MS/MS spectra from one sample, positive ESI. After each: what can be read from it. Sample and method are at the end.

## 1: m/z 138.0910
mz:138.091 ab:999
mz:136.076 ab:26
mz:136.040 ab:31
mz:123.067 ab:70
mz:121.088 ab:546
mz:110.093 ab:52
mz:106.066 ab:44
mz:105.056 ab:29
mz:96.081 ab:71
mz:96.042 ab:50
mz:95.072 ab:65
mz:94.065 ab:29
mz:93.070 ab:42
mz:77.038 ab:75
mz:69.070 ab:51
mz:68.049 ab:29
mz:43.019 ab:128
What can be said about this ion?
C8H12NO+; most likely C8H11NO as [M+H]+. No structure assigned. (p = 0.72).
Fragment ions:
- 138.091 = C8H12NO+ (precursor)
- 123.067 = C7H9NO+•
- 121.088 = C8H11N+•
- 106.066 = C7H8N+ loss of CH4O
- 96.081 = C6H10N+ loss of C2H2O
- 94.065 = C6H8N+ loss of C2H4O
- 93.070 = C7H9+ loss of CH3NO
- 77.038 = C6H5+ loss of C2H7NO
- 69.070 = C5H9+ loss of C3H3NO
- 68.049 = C4H6N+ loss of C4H6O
- 43.019 = C2H3O+ loss of C6H9N
Ranked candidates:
- 2,4,6-Trimethylpyridine 1-oxide, Cc1cc(C)[n+]([O-])c(C)c1 as [M+H]+, p=25%
- 1-hydroxy-2,4,5-trimethylpyridin-1-ium, Cc1cc(C)[n+](O)cc1C as [M]+, p=13%
- 1-hydroxy-2,3,6-trimethylpyridin-1-ium, Cc1ccc(C)[n+](O)c1C as [M]+, p=9%
- 1-hydroxy-2,3,4-trimethylpyridin-1-ium, Cc1cc[n+](O)c(C)c1C as [M]+, p=7%
- 2,3,5-trimethyl-1-oxidopyridin-1-ium, Cc1cc(C)c(C)[n+]([O-])c1 as [M+H]+, p=4%
- not listed, p=42%

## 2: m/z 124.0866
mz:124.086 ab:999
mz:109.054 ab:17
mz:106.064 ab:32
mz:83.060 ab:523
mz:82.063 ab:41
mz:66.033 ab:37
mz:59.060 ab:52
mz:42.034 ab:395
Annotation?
Composition C6H10N3+; not identified further. May be an in-source fragment. (p = 1.00).
Fragment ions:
- 124.086 = C6H10N3+ (precursor)
- 83.060 = C4H7N2+ loss of C2H3N
- 66.033 = C4H4N+ loss of C2H6N2
- 59.060 = C2H7N2+ loss of C4H3N
- 42.034 = C2H4N+ loss of C4H6N2

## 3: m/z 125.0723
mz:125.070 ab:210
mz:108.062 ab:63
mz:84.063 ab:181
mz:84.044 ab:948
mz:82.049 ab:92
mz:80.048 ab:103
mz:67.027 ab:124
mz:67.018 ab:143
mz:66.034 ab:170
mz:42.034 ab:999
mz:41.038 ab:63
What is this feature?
Composition C6H9N2O+; not identified further. (p = 0.91).
Fragment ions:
- 125.070 = C6H9N2O+ (precursor)
- 84.044 = C4H6NO+ loss of C2H3N
- 80.048 = C5H6N+ loss of CH3NO
- 67.018 = C4H3O+ loss of C2H6N2
- 66.034 = C4H4N+ loss of C2H5NO
- 42.034 = C2H4N+ loss of C4H5NO
- 41.038 = C3H5+ loss of C3H4N2O

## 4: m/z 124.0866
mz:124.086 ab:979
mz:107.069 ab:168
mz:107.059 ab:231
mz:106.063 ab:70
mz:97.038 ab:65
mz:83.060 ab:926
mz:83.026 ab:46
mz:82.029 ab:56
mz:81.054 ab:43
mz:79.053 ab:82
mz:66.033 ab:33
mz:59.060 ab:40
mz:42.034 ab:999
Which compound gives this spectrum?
Composition C6H10N3+; not identified further. May be an in-source fragment. (p = 1.00).
Fragment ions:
- 124.086 = C6H10N3+ (precursor)
- 83.060 = C4H7N2+ loss of C2H3N
- 59.060 = C2H7N2+ loss of C4H3N
- 42.034 = C2H4N+ loss of C4H6N2

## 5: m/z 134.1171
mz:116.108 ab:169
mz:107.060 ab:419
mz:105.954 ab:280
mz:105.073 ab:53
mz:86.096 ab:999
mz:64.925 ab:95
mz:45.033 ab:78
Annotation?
C6H16NO2+; most likely C6H15NO2 as [M+H]+. No structure assigned. (p = 0.92).
Fragment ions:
- 116.108 = C6H14NO+ loss of H2O
- 86.096 = C5H12N+ loss of CH4O2
- 45.033 = C2H5O+ loss of C4H11NO

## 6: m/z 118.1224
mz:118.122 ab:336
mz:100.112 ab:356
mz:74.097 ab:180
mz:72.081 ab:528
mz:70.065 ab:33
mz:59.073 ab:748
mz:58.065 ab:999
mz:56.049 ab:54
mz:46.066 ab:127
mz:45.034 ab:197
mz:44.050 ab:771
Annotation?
[M+H]+ of C6H15NO. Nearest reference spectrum N,N-Diethylethanolamine, CCN(CC)CCO; the fit is partial, so an isomer is as likely. Belongs to Organic nitrogen compounds / Organonitrogen compounds.
Fragment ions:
- 118.122 = C6H16NO+ (precursor)
- 100.112 = C6H14N+ loss of H2O
- 74.097 = C4H12N+ loss of C2H4O
- 72.081 = C4H10N+ loss of C2H6O
- 70.065 = C4H8N+ loss of C2H8O
- 58.065 = C3H8N+ loss of C3H8O
- 56.049 = C3H6N+ loss of C3H10O
- 46.066 = C2H8N+ loss of C4H8O
- 45.034 = C2H5O+ loss of C4H11N
- 44.050 = C2H6N+ loss of C4H10O

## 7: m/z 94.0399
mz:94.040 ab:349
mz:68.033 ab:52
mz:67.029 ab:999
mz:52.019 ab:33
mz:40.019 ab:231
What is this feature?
C4H4N3+; most likely C4H3N3 as [M+H]+. No structure assigned. (p = 0.99).
Fragment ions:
- 94.040 = C4H4N3+ (precursor)
- 67.029 = C3H3N2+ loss of HCN
- 40.019 = C2H2N+ loss of C2H2N2
Ranked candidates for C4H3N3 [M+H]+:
- 1H-imidazole-5-carbonitrile, N#Cc1cnc[nH]1, p=8%
- 2-(aminomethylidene)propanedinitrile, N#CC(C#N)=CN, p=7%
- not listed, p=85%

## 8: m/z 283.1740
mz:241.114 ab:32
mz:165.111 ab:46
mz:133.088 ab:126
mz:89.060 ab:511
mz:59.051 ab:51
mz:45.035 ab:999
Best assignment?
Unassigned.

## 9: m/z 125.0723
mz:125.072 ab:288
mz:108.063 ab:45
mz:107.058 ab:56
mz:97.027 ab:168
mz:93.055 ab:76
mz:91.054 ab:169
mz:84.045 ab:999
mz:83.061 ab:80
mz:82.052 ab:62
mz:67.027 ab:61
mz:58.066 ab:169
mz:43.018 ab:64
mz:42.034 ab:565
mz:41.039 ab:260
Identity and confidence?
Composition C6H9N2O+; not identified further. (p = 0.91).
Fragment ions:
- 125.072 = C6H9N2O+ (precursor)
- 84.045 = C4H6NO+ loss of C2H3N
- 83.061 = C4H7N2+ loss of C2H2O
- 58.066 = C3H8N+ loss of C3HNO
- 43.018 = C2H3O+ loss of C4H6N2
- 42.034 = C2H4N+ loss of C4H5NO
- 41.039 = C3H5+ loss of C3H4N2O

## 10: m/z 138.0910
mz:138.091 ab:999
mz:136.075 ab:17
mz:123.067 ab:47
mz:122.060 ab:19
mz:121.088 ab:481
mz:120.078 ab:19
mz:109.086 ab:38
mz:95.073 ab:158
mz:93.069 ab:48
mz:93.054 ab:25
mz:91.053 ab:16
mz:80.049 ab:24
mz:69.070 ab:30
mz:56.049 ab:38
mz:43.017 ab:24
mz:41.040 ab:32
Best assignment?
C8H12NO+; most likely C8H11NO as [M+H]+. No structure assigned. (p = 0.72).
Fragment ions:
- 138.091 = C8H12NO+ (precursor)
- 121.088 = C8H11N+•
- 93.069 = C7H9+ loss of CH3NO
- 80.049 = C5H6N+ loss of C3H6O
- 69.070 = C5H9+ loss of C3H3NO
- 56.049 = C3H6N+ loss of C5H6O
- 43.017 = C2H3O+ loss of C6H9N
Ranked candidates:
- 2,4,6-Trimethylpyridine 1-oxide, Cc1cc(C)[n+]([O-])c(C)c1 as [M+H]+, p=25%
- 1-hydroxy-2,4,5-trimethylpyridin-1-ium, Cc1cc(C)[n+](O)cc1C as [M]+, p=13%
- 1-hydroxy-2,3,6-trimethylpyridin-1-ium, Cc1ccc(C)[n+](O)c1C as [M]+, p=9%
- 1-hydroxy-2,3,4-trimethylpyridin-1-ium, Cc1cc[n+](O)c(C)c1C as [M]+, p=7%
- 2,3,5-trimethyl-1-oxidopyridin-1-ium, Cc1cc(C)c(C)[n+]([O-])c1 as [M+H]+, p=4%
- not listed, p=42%

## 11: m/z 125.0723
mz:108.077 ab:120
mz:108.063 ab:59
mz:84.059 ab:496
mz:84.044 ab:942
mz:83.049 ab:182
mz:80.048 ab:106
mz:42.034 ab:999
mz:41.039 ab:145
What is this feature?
Composition C6H9N2O+; not identified further. (p = 0.91).
Fragment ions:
- 84.044 = C4H6NO+ loss of C2H3N
- 83.049 = C5H7O+ loss of CH2N2
- 80.048 = C5H6N+ loss of CH3NO
- 42.034 = C2H4N+ loss of C4H5NO
- 41.039 = C3H5+ loss of C3H4N2O

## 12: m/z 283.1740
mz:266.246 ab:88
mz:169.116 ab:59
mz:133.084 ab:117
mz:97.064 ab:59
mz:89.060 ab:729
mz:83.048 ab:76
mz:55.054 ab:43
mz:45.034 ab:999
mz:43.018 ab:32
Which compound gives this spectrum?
Hexaethylene glycol, OCCOCCOCCOCCOCCOCCO; C12H26O7, [M+H]+. No standard was run. Likely class: Organooxygen compounds. (p = 0.94).
Fragment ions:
- 97.064 = C6H9O+
- 89.060 = C4H9O2+ (piece *CCOCCO)
- 83.048 = C5H7O+
- 55.054 = C4H7+
- 45.034 = C2H5O+
Ranked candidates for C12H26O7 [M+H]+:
- Hexaethylene glycol, OCCOCCOCCOCCOCCOCCO, p=94%
- not listed, p=6%

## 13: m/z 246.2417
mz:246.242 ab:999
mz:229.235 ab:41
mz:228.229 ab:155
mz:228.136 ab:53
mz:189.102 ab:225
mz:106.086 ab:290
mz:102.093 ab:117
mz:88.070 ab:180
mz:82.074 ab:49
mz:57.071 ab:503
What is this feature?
No confident match or formula.

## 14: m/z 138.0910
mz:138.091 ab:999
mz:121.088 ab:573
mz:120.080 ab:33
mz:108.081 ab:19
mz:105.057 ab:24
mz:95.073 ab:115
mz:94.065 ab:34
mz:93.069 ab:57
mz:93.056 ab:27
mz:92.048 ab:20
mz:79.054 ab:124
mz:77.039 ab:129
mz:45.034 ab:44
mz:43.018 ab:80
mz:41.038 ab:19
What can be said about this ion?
C8H12NO+; most likely C8H11NO as [M+H]+. No structure assigned. (p = 0.73).
Fragment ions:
- 138.091 = C8H12NO+ (precursor)
- 121.088 = C8H11N+•
- 120.080 = C8H10N+ loss of H2O
- 94.065 = C6H8N+ loss of C2H4O
- 93.069 = C7H9+ loss of CH3NO
- 79.054 = C6H7+ loss of C2H5NO
- 77.039 = C6H5+ loss of C2H7NO
- 45.034 = C2H5O+ loss of C6H7N
- 43.018 = C2H3O+ loss of C6H9N
Ranked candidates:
- 2,4,6-Trimethylpyridine 1-oxide, Cc1cc(C)[n+]([O-])c(C)c1 as [M+H]+, p=25%
- 1-hydroxy-2,4,5-trimethylpyridin-1-ium, Cc1cc(C)[n+](O)cc1C as [M]+, p=13%
- 1-hydroxy-2,3,6-trimethylpyridin-1-ium, Cc1ccc(C)[n+](O)c1C as [M]+, p=9%
- 1-hydroxy-2,3,4-trimethylpyridin-1-ium, Cc1cc[n+](O)c(C)c1C as [M]+, p=7%
- 2,3,5-trimethyl-1-oxidopyridin-1-ium, Cc1cc(C)c(C)[n+]([O-])c1 as [M+H]+, p=4%
- not listed, p=42%

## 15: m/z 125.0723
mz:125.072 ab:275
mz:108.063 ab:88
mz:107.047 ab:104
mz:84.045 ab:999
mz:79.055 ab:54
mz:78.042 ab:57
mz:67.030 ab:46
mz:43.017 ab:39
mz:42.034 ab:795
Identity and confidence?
Composition C6H9N2O+; not identified further. (p = 0.91).
Fragment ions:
- 125.072 = C6H9N2O+ (precursor)
- 84.045 = C4H6NO+ loss of C2H3N
- 67.030 = C3H3N2+ loss of C3H6O
- 42.034 = C2H4N+ loss of C4H5NO

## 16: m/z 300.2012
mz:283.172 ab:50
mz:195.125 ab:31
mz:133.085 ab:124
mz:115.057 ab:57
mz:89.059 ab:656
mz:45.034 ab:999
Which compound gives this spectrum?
Hexaethylene glycol, OCCOCCOCCOCCOCCOCCO; C12H26O7, [M+NH4]+. No standard was run. (p = 0.91).
Fragment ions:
- 133.085 = C6H13O3+ (piece *CCOCCOCCO)
- 89.059 = C4H9O2+ (piece *CCOCCO)
- 45.034 = C2H5O+
Ranked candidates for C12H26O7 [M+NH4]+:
- Hexaethylene glycol, OCCOCCOCCOCCOCCOCCO, p=91%
- not listed, p=9%

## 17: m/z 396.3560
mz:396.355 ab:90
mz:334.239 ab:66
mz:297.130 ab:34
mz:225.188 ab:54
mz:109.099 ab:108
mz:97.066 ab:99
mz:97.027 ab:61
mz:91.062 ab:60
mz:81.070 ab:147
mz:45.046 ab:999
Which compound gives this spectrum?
Unassigned.

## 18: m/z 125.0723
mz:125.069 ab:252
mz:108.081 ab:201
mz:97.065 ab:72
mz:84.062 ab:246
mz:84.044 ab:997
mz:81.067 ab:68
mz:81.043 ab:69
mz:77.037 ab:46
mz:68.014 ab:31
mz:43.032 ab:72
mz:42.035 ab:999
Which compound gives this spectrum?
Composition C6H9N2O+; not identified further. (p = 0.91).
Fragment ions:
- 84.044 = C4H6NO+ loss of C2H3N
- 42.035 = C2H4N+ loss of C4H5NO

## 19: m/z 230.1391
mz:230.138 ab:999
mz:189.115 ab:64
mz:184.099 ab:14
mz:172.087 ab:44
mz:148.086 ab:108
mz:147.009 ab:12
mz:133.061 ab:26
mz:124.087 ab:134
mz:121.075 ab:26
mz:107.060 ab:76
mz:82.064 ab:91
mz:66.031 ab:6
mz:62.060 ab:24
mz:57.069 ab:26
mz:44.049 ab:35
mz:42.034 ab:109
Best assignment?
Composition C12H16N5+; not identified further. Likely class: Diazines. (p = 0.94).
Fragment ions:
- 230.138 = C12H16N5+ (precursor)
- 172.087 = C10H10N3+ loss of C2H6N2
- 148.086 = C8H10N3+ loss of C4H6N2
- 124.087 = C6H10N3+
- 107.060 = C6H7N2+
- 82.064 = C5H8N+
- 57.069 = C4H9+
- 44.049 = C2H6N+
- 42.034 = C2H4N+

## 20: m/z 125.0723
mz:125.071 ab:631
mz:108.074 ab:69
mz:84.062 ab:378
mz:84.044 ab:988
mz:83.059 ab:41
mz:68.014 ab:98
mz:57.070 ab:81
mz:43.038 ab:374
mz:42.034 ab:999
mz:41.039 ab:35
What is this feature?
Composition C6H9N2O+; not identified further. (p = 0.91).
Fragment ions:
- 125.071 = C6H9N2O+ (precursor)
- 84.044 = C4H6NO+ loss of C2H3N
- 83.059 = C4H7N2+ loss of C2H2O
- 57.070 = C4H9+ loss of C2N2O
- 42.034 = C2H4N+ loss of C4H5NO

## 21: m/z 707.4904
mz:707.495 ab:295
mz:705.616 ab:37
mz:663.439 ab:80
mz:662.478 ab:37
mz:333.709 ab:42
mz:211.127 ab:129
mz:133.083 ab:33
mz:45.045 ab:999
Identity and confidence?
Unassigned.

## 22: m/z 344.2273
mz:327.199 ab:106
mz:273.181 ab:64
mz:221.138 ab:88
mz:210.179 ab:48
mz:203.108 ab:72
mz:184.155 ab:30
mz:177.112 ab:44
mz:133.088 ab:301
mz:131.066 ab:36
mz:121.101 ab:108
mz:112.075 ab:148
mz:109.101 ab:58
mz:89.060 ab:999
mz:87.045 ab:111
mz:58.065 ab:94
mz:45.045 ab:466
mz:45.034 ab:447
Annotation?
Composition C14H34NO8+; not identified further. Likely class: Organooxygen compounds. (p = 0.99).
Fragment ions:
- 327.199 = C14H31O8+ loss of NH3
- 177.112 = C8H17O4+
- 121.101 = C9H13+
- 109.101 = C8H13+
- 89.060 = C4H9O2+
- 45.034 = C2H5O+

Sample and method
Sample origin: Homo sapiens
MS platform: 6545 Q-TOF LC/MS
Title: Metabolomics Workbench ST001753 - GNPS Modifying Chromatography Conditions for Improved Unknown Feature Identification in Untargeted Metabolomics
Keywords: GNPS
MassIVE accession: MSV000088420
